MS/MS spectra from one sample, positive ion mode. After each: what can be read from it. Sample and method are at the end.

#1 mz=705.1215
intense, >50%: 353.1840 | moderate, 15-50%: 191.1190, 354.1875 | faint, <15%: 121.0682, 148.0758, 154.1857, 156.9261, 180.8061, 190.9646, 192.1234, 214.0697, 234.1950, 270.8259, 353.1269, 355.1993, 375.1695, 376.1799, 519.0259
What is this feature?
C24H28F3N2O19+ fits the precursor and fragments; [M+H]+ of C24H27F3N2O19. Structure not assigned. Observed at 240 s.

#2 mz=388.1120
intense, >50%: 148.1123, 176.1047 | moderate, 15-50%: 105.0718, 109.0378, 117.0655 [C4H9N2O2+], 131.0817 [C5H11N2O2+], 149.0219, 162.1219, 186.9893, 194.1213, 200.2106, 211.9811, 212.1376, 271.1437 [C13H20FN2O3+], 273.1071, 276.1166, 296.3198, 324.3189
Best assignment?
Ion C16H20F2N3O4S+; neutral C16H19F2N3O4S, RDBE 8; structure open. Observed at 405 s.

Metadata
Acquired on: maXis
Preparation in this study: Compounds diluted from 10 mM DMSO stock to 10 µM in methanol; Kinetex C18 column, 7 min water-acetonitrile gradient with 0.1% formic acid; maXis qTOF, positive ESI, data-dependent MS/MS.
Run type: standard
Material: natural product library compound MLS002152902
Method: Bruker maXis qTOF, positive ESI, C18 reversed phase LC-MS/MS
Data set: NIH Natural Products Library
